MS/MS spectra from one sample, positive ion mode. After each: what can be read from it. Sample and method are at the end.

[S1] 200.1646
above 50% of base peak:
81.070 [C6H9+ (loss of C5H13NO2)]; 95.086 [C7H11+ (loss of C4H11NO2)]; 147.117 [C11H15+ (loss of 2 H2O + NH3)]
10-50%:
85.065 [C5H9O+ (loss of C6H13NO)]; 165.127 [C11H17O+ (loss of H2O + NH3)]; 183.138 [C11H19O2+ (loss of NH3)]; 123.117 [C9H15+ (loss of C2H7NO2)]; 119.086 [C9H11+ (loss of C2H11NO2)]; 105.070 [C8H9+ (loss of C3H13NO2)]; 121.101 [C9H13+ (loss of C2H9NO2)]; 91.054 [C7H7+ (loss of C4H15NO2)]
below 10%:
137.133 [C10H17+ (loss of CH5NO2)]; 99.080 [C6H11O+ (loss of C5H11NO)]; 97.065 [C6H9O+ (loss of C5H13NO)]; 79.054 [C6H7+ (loss of C5H15NO2)]; 200.165 [C11H22NO2+ (precursor)]; 107.086 [C8H11+ (loss of C3H11NO2)]; 83.086 [C6H11+ (loss of C5H11NO2)]; 93.070 [C7H9+ (loss of C4H13NO2)]; 135.117; 83.049; 123.081; 97.101; 109.065; 182.154; 127.075; 153.127; 109.101; 101.060
-> Ion formula C11H22NO2+; adduct and structure open. Eluted at 7.7 min.

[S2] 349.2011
above 50% of base peak:
123.080 [C8H11O+]; 331.191 [C20H27O4+ (loss of H2O)]; 349.201 [C20H29O5+ (precursor)]
10-50%:
313.180 [C20H25O3+ (loss of 2 H2O)]; 133.101 [C10H13+]; 285.185 [C19H25O2+ (loss of CH2O2 + H2O)]; 107.086 [C8H11+]; 95.086 [C7H11+]; 151.076 [C9H11O2+ (loss of C11H18O3)]; 331.154; 145.101 [C11H13+]; 119.086 [C9H11+]; 285.149 [C18H21O3+ (loss of C2H8O2)]; 159.117 [C12H15+ (loss of C8H14O5)]; 161.096 [C11H13O+ (loss of C9H16O4)]; 121.065 [C8H9O+]; 171.117 [C13H15+ (loss of C7H14O5)]; 303.196 [C19H27O3+ (loss of CH2O2)]; 149.096 [C10H13O+]; 93.070 [C7H9+]; 109.065 [C7H9O+]; 111.080 [C7H11O+]; 271.169 [C18H23O2+ (loss of C2H6O3)]; 121.101 [C9H13+]; 203.107 [C13H15O2+ (loss of C7H14O3)]; 109.101 [C8H13+]; 157.102 [C12H13+ (loss of C8H16O5)]; 175.112 [C12H15O+ (loss of C8H14O4)]; 135.080 [C9H11O+]; 243.138 [C16H19O2+ (loss of C4H10O3)]; 139.076 [C8H11O2+]; 83.050 [C5H7O+]; 105.070 [C8H9+]; 165.091 [C10H13O2+ (loss of C10H16O3)]; 99.044 [C5H7O2+]; 303.159 [C18H23O4+ (loss of C2H6O)]
-> Ion C20H29O5+, likely [M+H]+ of C20H28O5; structure open. Eluted at 7.8 min.

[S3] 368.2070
above 50% of base peak:
351.181 [C19H27O6+ (loss of NH3)]; 333.170 [C19H25O5+ (loss of H2O + NH3)]
10-50%:
305.175 [C18H25O4+ (loss of CH5NO2)]; 287.165 [C18H23O3+ (loss of CH7NO3)]; 333.207; 315.160 [C19H23O4+ (loss of 2 H2O + NH3)]; 315.196; 245.154 [C16H21O2+ (loss of C3H9NO4)]; 287.201; 368.207 [C19H30NO6+ (precursor)]; 259.170 [C17H23O2+ (loss of C2H7NO4)]; 309.169 [C17H25O5+ (loss of C2H5NO)]; 269.154 [C18H21O2+ (loss of CH9NO4)]; 107.086 [C8H11+]; 263.165 [C16H23O3+ (loss of C3H7NO3)]; 95.086 [C7H11+]; 205.122 [C13H17O2+ (loss of C6H13NO4)]; 167.107 [C10H15O2+]; 231.138 [C15H19O2+ (loss of C4H11NO4)]; 227.143 [C16H19O+ (loss of C3H11NO5)]; 217.159 [C15H21O+ (loss of C4H9NO5)]; 119.086 [C9H11+]; 145.101 [C11H13+]; 291.160 [C17H23O4+ (loss of C2H7NO2)]; 159.117 [C12H15+]; 109.065 [C7H9O+]; 273.149 [C17H21O3+ (loss of C2H9NO3)]; 149.096 [C10H13O+]; 133.101 [C10H13+]; 123.081 [C8H11O+]; 121.101 [C9H13+]; 351.144; 163.112 [C11H15O+]; 161.097 [C11H13O+]
below 10%:
109.101 [C8H13+]; 161.133 [C12H17+]
-> Ion C19H30NO6+, likely [M+NH4]+ of C19H26O6; structure open. Eluted at 7.7 min.

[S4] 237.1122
above 50% of base peak:
105.034 [C7H5O+ (loss of C6H12O3)]; 163.075 [C10H11O2+ (loss of C3H6O2)]
10-50%:
192.138; 119.049 [C8H7O+ (loss of C5H10O3)]
below 10%:
219.138; 191.107 [C12H15O2+ (loss of CH2O2)]; 115.075 [C6H11O2+ (loss of C7H6O2)]; 135.117 [C10H15+ (loss of C3H2O4)]; 109.065 [C7H9O+ (loss of C6H8O3)]; 95.049 [C6H7O+ (loss of C7H10O3)]; 121.101 [C9H13+ (loss of C4H4O4)]; 97.065 [C6H9O+ (loss of C7H8O3)]; 107.085 [C8H11+ (loss of C5H6O4)]; 95.086; 159.117; 177.127; 173.133; 191.143; 123.081; 133.101; 93.070; 219.174; 81.070; 109.101; 151.112; 105.070; 119.086; 91.054; 135.081; 176.065; 201.164; 179.107; 161.096; 145.101; 163.111; 111.081
-> Ion C13H17O4+, likely [M+H]+ of C13H16O4; structure open. Eluted at 7.9 min.

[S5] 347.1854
above 50% of base peak:
347.185 [C20H27O5+ (precursor)]; 329.175 [C20H25O4+ (loss of H2O)]
10-50%:
283.169 [C19H23O2+ (loss of CH2O2 + H2O)]; 301.180 [C19H25O3+ (loss of CH2O2)]; 107.086 [C8H11+]; 95.086 [C7H11+]; 311.165; 81.070 [C6H9+]; 119.085 [C9H11+]; 111.080 [C7H11O+]; 93.070 [C7H9+]; 149.096 [C10H13O+ (loss of C10H14O4)]; 135.080 [C9H11O+]; 269.154 [C18H21O2+ (loss of C2H6O3)]; 161.096 [C11H13O+ (loss of C9H14O4)]; 95.049 [C6H7O+]; 85.065 [C5H9O+]; 123.080 [C8H11O+]; 105.070 [C8H9+]; 133.101 [C10H13+]; 109.065 [C7H9O+]; 153.091 [C9H13O2+ (loss of C11H14O3)]; 173.097 [C12H13O+ (loss of C8H14O4)]; 109.101 [C8H13+]; 137.060 [C8H9O2+]; 145.101 [C11H13+]; 241.158 [C17H21O+ (loss of C3H6O4)]; 287.165 [C18H23O3+ (loss of C2H4O2)]; 83.049 [C5H7O+]; 177.091 [C11H13O2+ (loss of C9H14O3)]; 157.101 [C12H13+ (loss of C8H14O5)]; 187.112 [C13H15O+ (loss of C7H12O4)]; 159.116 [C12H15+ (loss of C8H12O5)]; 163.075 [C10H11O2+ (loss of C10H16O3)]; 159.081 [C11H11O+ (loss of C9H16O4)]; 121.101 [C9H13+]
-> Ion formula C20H27O5+; adduct and structure open. Eluted at 7.8 min.

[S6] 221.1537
above 50% of base peak:
95.049 [C6H7O+ (loss of C8H14O)]
10-50%:
221.154 [C14H21O2+ (precursor)]; 161.132 [C12H17+ (loss of C2H4O2)]; 203.143 [C14H19O+ (loss of H2O)]; 121.101 [C9H13+ (loss of C5H8O2)]; 105.034 [C7H5O+ (loss of C7H16O)]; 119.086 [C9H11+ (loss of C5H10O2)]; 163.112 [C11H15O+ (loss of C3H6O)]; 185.133 [C14H17+ (loss of 2 H2O)]; 133.101 [C10H13+ (loss of C4H8O2)]; 161.096 [C11H13O+ (loss of C3H8O)]
below 10%:
93.070 [C7H9+ (loss of C7H12O2)]; 145.101 [C11H13+ (loss of C3H8O2)]; 105.070 [C8H9+ (loss of C6H12O2)]; 159.117 [C12H15+ (loss of C2H6O2)]; 107.086 [C8H11+ (loss of C6H10O2)]; 163.075 [C10H11O2+ (loss of C4H10)]; 161.042; 175.112 [C12H15O+ (loss of C2H6O)]; 203.106; 157.101 [C12H13+ (loss of C2H8O2)]; 175.148 [C13H19+ (loss of CH2O2)]; 147.117 [C11H15+ (loss of C3H6O2)]; 123.081 [C8H11O+ (loss of C6H10O)]; 95.085 [C7H11+ (loss of C7H10O2)]; 143.086 [C11H11+ (loss of C3H10O2)]; 147.081 [C10H11O+ (loss of C4H10O)]; 81.070 [C6H9+ (loss of C8H12O2)]; 109.065 [C7H9O+ (loss of C7H12O)]; 165.091 [C10H13O2+ (loss of C4H8)]; 109.101; 91.054; 85.029; 81.034; 179.107; 85.065
-> Ion formula C14H21O2+; adduct and structure open. Eluted at 7.7 min.

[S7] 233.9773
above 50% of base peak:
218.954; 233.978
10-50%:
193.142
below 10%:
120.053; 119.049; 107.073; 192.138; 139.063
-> No annotation. Eluted at 7.9 min.

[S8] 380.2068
above 50% of base peak:
345.170 [C20H25O5+ (loss of H2O + NH3)]; 363.181 [C20H27O6+ (loss of NH3)]; 317.176 [C19H25O4+ (loss of CH5NO2)]
10-50%:
299.165 [C19H23O3+ (loss of CH7NO3)]; 327.160 [C20H23O4+ (loss of 2 H2O + NH3)]; 271.170 [C18H23O2+ (loss of C2H7NO4)]; 303.160; 345.207; 380.210 [C20H30NO6+ (precursor)]; 153.091 [C9H13O2+]; 229.144 [C12H21O4+ (loss of C8H9NO2)]; 285.150 [C18H21O3+ (loss of C2H9NO3)]; 95.086 [C7H11+]; 281.154 [C19H21O2+ (loss of CH9NO4)]; 257.154 [C17H21O2+ (loss of C3H9NO4)]; 327.196; 107.085 [C8H11+]; 121.101 [C9H13+]; 348.214; 109.065 [C7H9O+]; 109.101 [C8H13+]; 119.086 [C9H11+]; 243.139 [C16H19O2+ (loss of C4H11NO4)]; 171.117 [C13H15+]; 95.049 [C6H7O+]; 111.080 [C7H11O+]; 363.143; 125.096 [C8H13O+]; 165.091 [C10H13O2+]
below 10%:
123.081 [C8H11O+]; 105.070 [C8H9+]; 93.070 [C7H9+]; 157.102 [C12H13+]; 139.076 [C8H11O2+]; 173.133 [C13H17+]; 217.123 [C14H17O2+ (loss of C6H13NO4)]
-> Ion C20H30NO6+, likely [M+NH4]+ of C20H26O6; structure open. Eluted at 7.8 min.

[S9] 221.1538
above 50% of base peak:
95.049 [C6H7O+ (loss of C8H14O)]; 221.154 [C14H21O2+ (precursor)]
10-50%:
203.143 [C14H19O+ (loss of H2O)]; 161.133 [C12H17+ (loss of C2H4O2)]; 121.101 [C9H13+ (loss of C5H8O2)]; 175.112 [C12H15O+ (loss of C2H6O)]; 119.086 [C9H11+ (loss of C5H10O2)]; 161.096 [C11H13O+ (loss of C3H8O)]; 133.101 [C10H13+ (loss of C4H8O2)]; 105.070 [C8H9+ (loss of C6H12O2)]; 159.117 [C12H15+ (loss of C2H6O2)]; 185.133 [C14H17+ (loss of 2 H2O)]; 123.081 [C8H11O+ (loss of C6H10O)]; 163.112 [C11H15O+ (loss of C3H6O)]; 175.148 [C13H19+ (loss of CH2O2)]; 203.106; 107.086 [C8H11+ (loss of C6H10O2)]; 145.101 [C11H13+ (loss of C3H8O2)]; 157.101 [C12H13+ (loss of C2H8O2)]; 93.070 [C7H9+ (loss of C7H12O2)]; 179.143 [C12H19O+ (loss of C2H2O)]; 147.117 [C11H15+ (loss of C3H6O2)]; 147.081 [C10H11O+ (loss of C4H10O)]; 109.065 [C7H9O+ (loss of C7H12O)]; 143.086 [C11H11+ (loss of C3H10O2)]
below 10%:
95.085 [C7H11+ (loss of C7H10O2)]; 81.070 [C6H9+ (loss of C8H12O2)]; 179.107 [C11H15O2+ (loss of C3H6)]; 165.092 [C10H13O2+ (loss of C4H8)]; 121.065 [C8H9O+ (loss of C6H12O)]; 135.081 [C9H11O+ (loss of C5H10O)]; 137.059 [C8H9O2+ (loss of C6H12)]; 91.054 [C7H7+ (loss of C7H14O2)]; 109.101 [C8H13+ (loss of C6H8O2)]; 137.096 [C9H13O+ (loss of C5H8O)]; 135.117 [C10H15+ (loss of C4H6O2)]
-> Ion formula C14H21O2+; adduct and structure open. Eluted at 7.9 min.

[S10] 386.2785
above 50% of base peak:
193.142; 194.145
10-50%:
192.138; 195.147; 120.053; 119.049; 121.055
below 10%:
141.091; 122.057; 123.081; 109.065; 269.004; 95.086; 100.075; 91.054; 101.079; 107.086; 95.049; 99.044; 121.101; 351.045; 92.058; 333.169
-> Unknown. Eluted at 8.0 min.

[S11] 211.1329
above 50% of base peak:
149.060 [C9H9O2+ (loss of C3H10O)]; 141.055 [C7H9O3+ (loss of C5H10)]; 105.034 [C7H5O+ (loss of C5H14O2)]
10-50%:
211.132 [C12H19O3+ (precursor)]; 193.122 [C12H17O2+ (loss of H2O)]; 83.049 [C5H7O+ (loss of C7H12O2)]; 133.101 [C10H13+ (loss of C2H6O3)]; 175.112 [C12H15O+ (loss of 2 H2O)]; 151.112 [C10H15O+ (loss of C2H4O2)]; 107.086 [C8H11+ (loss of C4H8O3)]; 95.049 [C6H7O+ (loss of C6H12O2)]; 153.091 [C9H13O2+ (loss of C3H6O)]; 81.070 [C6H9+ (loss of C6H10O3)]; 85.065 [C5H9O+ (loss of C7H10O2)]; 175.148; 155.070 [C8H11O3+ (loss of C4H8)]; 137.060 [C8H9O2+ (loss of C4H10O)]; 97.065 [C6H9O+ (loss of C6H10O2)]; 147.117 [C11H15+ (loss of CH2O2 + H2O)]; 99.044 [C5H7O2+ (loss of C7H12O)]; 109.065 [C7H9O+ (loss of C5H10O2)]; 123.044 [C7H7O2+ (loss of C5H12O)]; 119.086 [C9H11+ (loss of C3H8O3)]; 193.159; 113.060 [C6H9O2+ (loss of C6H10O)]; 93.070 [C7H9+ (loss of C5H10O3)]; 95.086 [C7H11+ (loss of C5H8O3)]; 135.117 [C10H15+ (loss of C2H4O3)]; 105.070 [C8H9+ (loss of C4H10O3)]; 165.127 [C11H17O+ (loss of CH2O2)]
below 10%:
109.101 [C8H13+ (loss of C4H6O3)]; 121.101 [C9H13+ (loss of C3H6O3)]; 135.080 [C9H11O+ (loss of C3H8O2)]; 123.080 [C8H11O+ (loss of C4H8O2)]; 169.100; 123.117 [C9H15+ (loss of C3H4O3)]
-> Ion formula C12H19O3+; adduct and structure open. Eluted at 7.8 min.

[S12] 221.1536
above 50% of base peak:
95.049 [C6H7O+ (loss of C8H14O)]; 105.034 [C7H5O+ (loss of C7H16O)]
10-50%:
163.075 [C10H11O2+ (loss of C4H10)]; 221.154 [C14H21O2+ (precursor)]; 203.143 [C14H19O+ (loss of H2O)]; 121.101 [C9H13+ (loss of C5H8O2)]; 161.133 [C12H17+ (loss of C2H4O2)]; 119.086 [C9H11+ (loss of C5H10O2)]
below 10%:
185.133 [C14H17+ (loss of 2 H2O)]; 161.096 [C11H13O+ (loss of C3H8O)]; 163.112 [C11H15O+ (loss of C3H6O)]; 133.101 [C10H13+ (loss of C4H8O2)]; 105.070 [C8H9+ (loss of C6H12O2)]; 175.112 [C12H15O+ (loss of C2H6O)]; 159.117 [C12H15+ (loss of C2H6O2)]; 107.086 [C8H11+ (loss of C6H10O2)]; 145.101 [C11H13+ (loss of C3H8O2)]; 175.148 [C13H19+ (loss of CH2O2)]; 203.106; 99.044 [C5H7O2+ (loss of C9H14)]; 93.070 [C7H9+ (loss of C7H12O2)]; 81.034 [C5H5O+ (loss of C9H16O)]; 147.081 [C10H11O+ (loss of C4H10O)]; 161.042; 135.081 [C9H11O+ (loss of C5H10O)]; 91.054 [C7H7+ (loss of C7H14O2)]; 157.101 [C12H13+ (loss of C2H8O2)]; 147.117 [C11H15+ (loss of C3H6O2)]; 143.086; 81.070; 95.086; 135.117; 123.081; 109.101; 109.065; 85.029
-> Ion formula C14H21O2+; adduct and structure open. Eluted at 7.6 min.

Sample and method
Source given for the study: environmental samples
Acquired on: Q Exactive
Study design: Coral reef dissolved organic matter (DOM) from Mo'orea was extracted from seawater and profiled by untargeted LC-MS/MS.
Material: seawater DOM (PPL extract)
Setting: coral reef, Mo'orea
Method: Q Exactive LC-MS/MS, PPL extract
Project: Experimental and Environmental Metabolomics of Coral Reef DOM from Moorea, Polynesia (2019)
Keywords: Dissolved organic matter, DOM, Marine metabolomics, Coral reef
